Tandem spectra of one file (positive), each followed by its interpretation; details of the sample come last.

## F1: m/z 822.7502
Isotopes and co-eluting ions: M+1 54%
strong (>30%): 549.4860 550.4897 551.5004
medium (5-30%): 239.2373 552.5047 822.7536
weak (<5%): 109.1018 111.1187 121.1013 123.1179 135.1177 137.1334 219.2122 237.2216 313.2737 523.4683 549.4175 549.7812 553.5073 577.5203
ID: triacylglycerol; TG 48:1; C51H96O6; [M+NH4]+. Retention time: 511 s. Energy setting: 20.
Peak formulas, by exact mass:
  m/z 239.2373 C16H31O+
  m/z 549.4860 C35H65O4+
  m/z 551.5004 C35H67O4+
  m/z 822.7536 precursor

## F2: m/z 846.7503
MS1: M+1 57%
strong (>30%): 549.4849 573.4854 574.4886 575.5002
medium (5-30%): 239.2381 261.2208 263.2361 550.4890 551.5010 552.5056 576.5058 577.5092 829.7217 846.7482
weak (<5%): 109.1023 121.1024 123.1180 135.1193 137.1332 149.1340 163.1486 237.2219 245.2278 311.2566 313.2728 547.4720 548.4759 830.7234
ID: triacylglycerol; TG 50:3; C53H96O6; [M+NH4]+. Sum composition; the individual chains are not resolved. Retention time: 501 s. Energy setting: 20.
Peak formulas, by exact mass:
  m/z 109.1023 C8H13+
  m/z 239.2381 C16H31O+
  m/z 261.2208 C18H29O+
  m/z 263.2361 C18H31O+
  m/z 313.2728 C19H37O3+
  m/z 549.4849 C35H65O4+
  m/z 551.5010 C35H67O4+
  m/z 573.4854 C37H65O4+
  m/z 575.5002 C37H67O4+
  m/z 846.7482 precursor

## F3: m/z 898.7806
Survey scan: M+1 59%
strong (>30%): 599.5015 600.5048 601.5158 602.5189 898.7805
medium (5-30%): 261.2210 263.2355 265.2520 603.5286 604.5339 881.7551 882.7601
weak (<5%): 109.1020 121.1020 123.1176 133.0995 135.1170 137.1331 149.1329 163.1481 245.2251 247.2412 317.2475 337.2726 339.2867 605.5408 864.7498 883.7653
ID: triacylglycerol; TG 54:5; C57H100O6; [M+NH4]+. Only the total of carbons and double bonds is known. Retention time: 509 s. Energy setting: 20.
Peak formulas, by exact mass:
  m/z 261.2210 C18H29O+
  m/z 263.2355 C18H31O+
  m/z 265.2520 C18H33O+
  m/z 599.5015 C39H67O4+
  m/z 601.5158 C39H69O4+
  m/z 881.7551 C57H101O6+ loss of NH3
  m/z 882.7601 C56H100NO6+ loss of CH4
  m/z 898.7805 precursor

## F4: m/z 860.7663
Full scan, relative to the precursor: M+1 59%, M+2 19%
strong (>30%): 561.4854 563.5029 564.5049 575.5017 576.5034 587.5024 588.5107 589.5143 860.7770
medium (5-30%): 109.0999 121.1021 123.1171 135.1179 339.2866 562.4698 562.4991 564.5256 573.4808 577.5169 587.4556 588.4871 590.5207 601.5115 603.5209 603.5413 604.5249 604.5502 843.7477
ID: The ion is C54H102NO6+. Class: Glycerolipids. Estimated probability 1.00. Retention time: 511 s. Energy setting: 20.
Peak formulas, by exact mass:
  m/z 561.4854 C36H65O4+
  m/z 562.4991 C36H66O4+•
  m/z 563.5029 C36H67O4+
  m/z 575.5017 C37H67O4+
  m/z 577.5169 C37H69O4+
  m/z 587.5024 C38H67O4+
  m/z 588.5107 C38H68O4+•
  m/z 603.5209 C38H69NO4+•
  m/z 604.5502 C35H74NO6+
  m/z 843.7477 C54H99O6+ loss of NH3
  m/z 860.7770 precursor

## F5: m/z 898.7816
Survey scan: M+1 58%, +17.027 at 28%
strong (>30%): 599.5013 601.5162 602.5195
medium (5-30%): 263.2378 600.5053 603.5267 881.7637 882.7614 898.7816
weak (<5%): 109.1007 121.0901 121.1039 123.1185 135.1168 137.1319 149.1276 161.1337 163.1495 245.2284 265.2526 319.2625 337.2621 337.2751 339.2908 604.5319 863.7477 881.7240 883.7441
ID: Lipid: TG 54:5 (C57H100O6, [M+NH4]+). Retention time: 503 s. Energy setting: 20.
Peak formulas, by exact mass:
  m/z 263.2378 C18H31O+
  m/z 599.5013 C39H67O4+
  m/z 601.5162 C39H69O4+
  m/z 881.7637 C57H101O6+ loss of NH3
  m/z 898.7816 precursor

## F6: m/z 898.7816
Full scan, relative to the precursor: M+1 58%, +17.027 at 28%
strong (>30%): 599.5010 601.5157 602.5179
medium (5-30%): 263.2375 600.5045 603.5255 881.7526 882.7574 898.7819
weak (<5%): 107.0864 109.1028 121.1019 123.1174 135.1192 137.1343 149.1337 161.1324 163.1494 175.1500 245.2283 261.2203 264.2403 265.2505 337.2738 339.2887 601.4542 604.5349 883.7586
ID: The ion is C57H104NO6+. Class: Glycerolipids. Estimated probability 1.00. Retention time: 504 s. Energy setting: 20.
Peak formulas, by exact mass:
  m/z 263.2375 C18H31O+
  m/z 599.5010 C39H67O4+
  m/z 601.5157 C39H69O4+
  m/z 603.5255 C38H69NO4+•
  m/z 882.7574 C56H100NO6+ loss of CH4
  m/z 898.7819 precursor

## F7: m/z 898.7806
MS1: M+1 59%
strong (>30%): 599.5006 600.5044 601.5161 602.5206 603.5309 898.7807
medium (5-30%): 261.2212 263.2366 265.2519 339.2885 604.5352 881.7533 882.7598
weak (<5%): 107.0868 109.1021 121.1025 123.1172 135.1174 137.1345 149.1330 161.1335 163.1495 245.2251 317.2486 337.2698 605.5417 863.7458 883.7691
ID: [M+NH4]+ of TG 54:5, C57H100O6 (rule-based lipid annotation). Retention time: 510 s. Energy setting: 20.
Peak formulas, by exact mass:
  m/z 109.1021 C8H13+
  m/z 261.2212 C18H29O+
  m/z 263.2366 C18H31O+
  m/z 265.2519 C18H33O+
  m/z 339.2885 C21H39O3+
  m/z 599.5006 C39H67O4+
  m/z 601.5161 C39H69O4+
  m/z 603.5309 C39H71O4+
  m/z 882.7598 C56H100NO6+ loss of CH4
  m/z 898.7807 precursor

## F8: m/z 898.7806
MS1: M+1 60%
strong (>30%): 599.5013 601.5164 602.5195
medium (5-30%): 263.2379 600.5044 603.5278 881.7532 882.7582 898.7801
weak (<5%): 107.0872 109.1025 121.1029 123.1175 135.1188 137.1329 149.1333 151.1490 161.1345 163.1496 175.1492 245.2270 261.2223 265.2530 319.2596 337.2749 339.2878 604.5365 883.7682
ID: Level 3: TG 54:5 | C57H100O6 | [M+NH4]+. Sum composition; the individual chains are not resolved. Retention time: 505 s. Energy setting: 20.
Peak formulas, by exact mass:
  m/z 263.2379 C18H31O+
  m/z 599.5013 C39H67O4+
  m/z 601.5164 C39H69O4+
  m/z 882.7582 C56H100NO6+ loss of CH4
  m/z 898.7801 precursor

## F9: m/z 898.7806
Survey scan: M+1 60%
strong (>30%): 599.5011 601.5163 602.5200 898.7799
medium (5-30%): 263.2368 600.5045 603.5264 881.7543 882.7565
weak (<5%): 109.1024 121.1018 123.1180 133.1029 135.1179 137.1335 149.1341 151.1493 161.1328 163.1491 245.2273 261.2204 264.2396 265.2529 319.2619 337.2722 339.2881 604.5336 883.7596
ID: Level 3: TG 54:5 | C57H100O6 | [M+NH4]+. Sum composition; the individual chains are not resolved. Retention time: 506 s. Energy setting: 20.
Peak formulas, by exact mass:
  m/z 263.2368 C18H31O+
  m/z 599.5011 C39H67O4+
  m/z 601.5163 C39H69O4+
  m/z 881.7543 C57H101O6+ loss of NH3
  m/z 882.7565 C56H100NO6+ loss of CH4
  m/z 898.7799 precursor

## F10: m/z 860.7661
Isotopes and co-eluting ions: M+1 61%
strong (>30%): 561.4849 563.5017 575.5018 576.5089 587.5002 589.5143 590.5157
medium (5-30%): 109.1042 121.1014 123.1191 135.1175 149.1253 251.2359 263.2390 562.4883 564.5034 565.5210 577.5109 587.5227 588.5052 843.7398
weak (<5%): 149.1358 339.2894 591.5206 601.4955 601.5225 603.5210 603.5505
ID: The ion is C54H102NO6+. Class: Glycerolipids. Estimated probability 0.99. Retention time: 509 s. Energy setting: 20.
Peak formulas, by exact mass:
  m/z 251.2359 C17H31O+
  m/z 339.2894 C21H39O3+
  m/z 561.4849 C36H65O4+
  m/z 563.5017 C36H67O4+
  m/z 565.5210 C36H69O4+
  m/z 575.5018 C37H67O4+
  m/z 576.5089 C37H68O4+•
  m/z 587.5002 C38H67O4+
  m/z 587.5227 C35H71O6+
  m/z 601.5225 C39H69O4+
  m/z 843.7398 C54H99O6+ loss of NH3

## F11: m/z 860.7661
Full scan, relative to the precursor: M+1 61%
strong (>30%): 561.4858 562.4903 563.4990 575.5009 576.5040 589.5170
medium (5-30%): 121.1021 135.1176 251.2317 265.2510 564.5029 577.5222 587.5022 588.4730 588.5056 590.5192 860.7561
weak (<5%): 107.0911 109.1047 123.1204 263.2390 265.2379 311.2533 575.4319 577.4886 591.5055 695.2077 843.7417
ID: [M+NH4]+ of TG 51:3, C54H98O6 (rule-based lipid annotation). Retention time: 507 s. Energy setting: 20.
Peak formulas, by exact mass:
  m/z 265.2510 C18H33O+
  m/z 561.4858 C36H65O4+
  m/z 575.5009 C37H67O4+
  m/z 577.5222 C37H69O4+
  m/z 587.5022 C38H67O4+
  m/z 589.5170 C38H69O4+
  m/z 843.7417 C54H99O6+ loss of NH3

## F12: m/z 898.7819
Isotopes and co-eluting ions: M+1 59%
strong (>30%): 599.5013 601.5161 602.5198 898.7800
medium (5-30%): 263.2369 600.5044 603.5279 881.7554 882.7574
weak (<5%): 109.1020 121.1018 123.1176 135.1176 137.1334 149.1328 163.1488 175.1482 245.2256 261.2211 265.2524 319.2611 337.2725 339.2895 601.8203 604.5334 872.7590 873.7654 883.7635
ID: Lipid: TG 54:5 (C57H100O6, [M+NH4]+). Only the total of carbons and double bonds is known. Retention time: 507 s. Energy setting: 20.
Peak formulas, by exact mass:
  m/z 109.1020 C8H13+
  m/z 263.2369 C18H31O+
  m/z 265.2524 C18H33O+
  m/z 599.5013 C39H67O4+
  m/z 601.5161 C39H69O4+
  m/z 881.7554 C57H101O6+ loss of NH3
  m/z 882.7574 C56H100NO6+ loss of CH4
  m/z 898.7800 precursor

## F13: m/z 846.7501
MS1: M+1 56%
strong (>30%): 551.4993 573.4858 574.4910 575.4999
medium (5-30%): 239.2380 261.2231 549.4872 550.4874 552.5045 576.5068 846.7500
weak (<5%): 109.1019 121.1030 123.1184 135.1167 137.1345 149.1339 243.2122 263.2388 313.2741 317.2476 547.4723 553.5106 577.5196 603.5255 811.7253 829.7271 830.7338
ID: triacylglycerol; TG 50:3; C53H96O6; [M+NH4]+. Sum composition; the individual chains are not resolved. Retention time: 503 s. Energy setting: 20.
Peak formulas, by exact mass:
  m/z 109.1019 C8H13+
  m/z 239.2380 C16H31O+
  m/z 261.2231 C18H29O+
  m/z 547.4723 C35H63O4+
  m/z 549.4872 C35H65O4+
  m/z 573.4858 C37H65O4+
  m/z 575.4999 C37H67O4+
  m/z 846.7500 precursor

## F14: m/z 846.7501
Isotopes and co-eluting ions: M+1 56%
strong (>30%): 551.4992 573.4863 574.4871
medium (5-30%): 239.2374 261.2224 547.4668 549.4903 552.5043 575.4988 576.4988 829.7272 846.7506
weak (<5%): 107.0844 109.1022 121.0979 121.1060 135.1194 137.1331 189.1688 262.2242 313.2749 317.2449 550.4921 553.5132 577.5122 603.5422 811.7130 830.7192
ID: Lipid: TG 50:3 (C53H96O6, [M+NH4]+). Retention time: 504 s. Energy setting: 20.
Peak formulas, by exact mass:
  m/z 239.2374 C16H31O+
  m/z 261.2224 C18H29O+
  m/z 549.4903 C35H65O4+
  m/z 573.4863 C37H65O4+
  m/z 576.4988 C36H66NO4+
  m/z 829.7272 C53H97O6+ loss of NH3
  m/z 846.7506 precursor

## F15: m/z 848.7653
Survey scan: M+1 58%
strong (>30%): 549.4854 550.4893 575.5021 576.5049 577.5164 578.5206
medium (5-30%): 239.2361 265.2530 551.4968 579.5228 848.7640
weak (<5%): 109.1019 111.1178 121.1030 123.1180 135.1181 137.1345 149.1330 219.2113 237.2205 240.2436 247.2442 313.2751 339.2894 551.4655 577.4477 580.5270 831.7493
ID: Level 3: TG 50:2 | C53H98O6 | [M+NH4]+. Only the total of carbons and double bonds is known. Retention time: 511 s. Energy setting: 20.
Peak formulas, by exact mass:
  m/z 109.1019 C8H13+
  m/z 237.2205 C16H29O+
  m/z 239.2361 C16H31O+
  m/z 265.2530 C18H33O+
  m/z 549.4854 C35H65O4+
  m/z 575.5021 C37H67O4+
  m/z 577.5164 C37H69O4+
  m/z 848.7640 precursor

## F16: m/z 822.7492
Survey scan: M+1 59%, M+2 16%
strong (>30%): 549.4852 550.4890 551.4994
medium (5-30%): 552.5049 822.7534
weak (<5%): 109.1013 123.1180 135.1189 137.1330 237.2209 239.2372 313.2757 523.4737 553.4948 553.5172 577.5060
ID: Lipid: TG 48:1 (C51H96O6, [M+NH4]+). Retention time: 510 s. Energy setting: 20.
Peak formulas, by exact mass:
  m/z 239.2372 C16H31O+
  m/z 549.4852 C35H65O4+
  m/z 822.7534 precursor

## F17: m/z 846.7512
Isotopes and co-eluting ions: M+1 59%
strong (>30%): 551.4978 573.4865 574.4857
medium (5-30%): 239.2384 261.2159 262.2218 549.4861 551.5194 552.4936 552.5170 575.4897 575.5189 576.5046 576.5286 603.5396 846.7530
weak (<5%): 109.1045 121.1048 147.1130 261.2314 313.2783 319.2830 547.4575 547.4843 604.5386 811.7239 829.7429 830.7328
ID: The ion is C53H100NO6+. Class: Glycerolipids. Estimated probability 0.99. Retention time: 505 s. Energy setting: 20.
Peak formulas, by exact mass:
  m/z 239.2384 C16H31O+
  m/z 319.2830 C18H39O4+
  m/z 549.4861 C35H65O4+
  m/z 573.4865 C37H65O4+
  m/z 574.4857 C36H64NO4+
  m/z 846.7530 precursor

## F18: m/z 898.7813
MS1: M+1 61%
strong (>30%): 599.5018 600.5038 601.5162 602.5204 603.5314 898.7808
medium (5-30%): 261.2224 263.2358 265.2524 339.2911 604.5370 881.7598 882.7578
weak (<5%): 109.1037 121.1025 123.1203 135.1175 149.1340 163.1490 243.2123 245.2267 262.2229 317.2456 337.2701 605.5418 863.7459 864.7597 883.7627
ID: Level 3: TG 54:5 | C57H100O6 | [M+NH4]+. Sum composition; the individual chains are not resolved. Retention time: 511 s. Energy setting: 20.
Peak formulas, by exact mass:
  m/z 261.2224 C18H29O+
  m/z 263.2358 C18H31O+
  m/z 265.2524 C18H33O+
  m/z 339.2911 C21H39O3+
  m/z 599.5018 C39H67O4+
  m/z 601.5162 C39H69O4+
  m/z 603.5314 C39H71O4+
  m/z 881.7598 C57H101O6+ loss of NH3
  m/z 882.7578 C56H100NO6+ loss of CH4
  m/z 898.7808 precursor

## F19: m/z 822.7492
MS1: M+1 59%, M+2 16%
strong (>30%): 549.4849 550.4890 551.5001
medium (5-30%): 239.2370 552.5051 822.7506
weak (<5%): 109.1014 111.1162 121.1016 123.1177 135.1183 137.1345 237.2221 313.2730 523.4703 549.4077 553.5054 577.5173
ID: Level 3: TG 48:1 | C51H96O6 | [M+NH4]+. Retention time: 510 s. Energy setting: 20.
Peak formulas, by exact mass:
  m/z 239.2370 C16H31O+
  m/z 549.4849 C35H65O4+
  m/z 551.5001 C35H67O4+
  m/z 822.7506 precursor

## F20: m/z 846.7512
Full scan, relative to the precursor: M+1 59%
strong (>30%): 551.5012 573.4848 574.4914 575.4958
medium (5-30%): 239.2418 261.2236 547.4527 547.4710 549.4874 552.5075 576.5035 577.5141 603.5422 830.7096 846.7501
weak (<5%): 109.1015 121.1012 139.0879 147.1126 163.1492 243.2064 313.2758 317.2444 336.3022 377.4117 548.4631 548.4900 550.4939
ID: [M+NH4]+ of TG 50:3, C53H96O6 (rule-based lipid annotation). Only the total of carbons and double bonds is known. Retention time: 506 s. Energy setting: 20.
Peak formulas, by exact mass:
  m/z 109.1015 C8H13+
  m/z 547.4710 C35H63O4+
  m/z 549.4874 C35H65O4+
  m/z 551.5012 C35H67O4+
  m/z 573.4848 C37H65O4+
  m/z 846.7501 precursor

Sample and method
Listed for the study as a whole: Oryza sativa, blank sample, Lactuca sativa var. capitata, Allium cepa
Acquired on: Waters Xevo G2 Q-Tof
This injection: tissue: fruit storage parenchyma(fruit flesh); organism: Persea americana
Title: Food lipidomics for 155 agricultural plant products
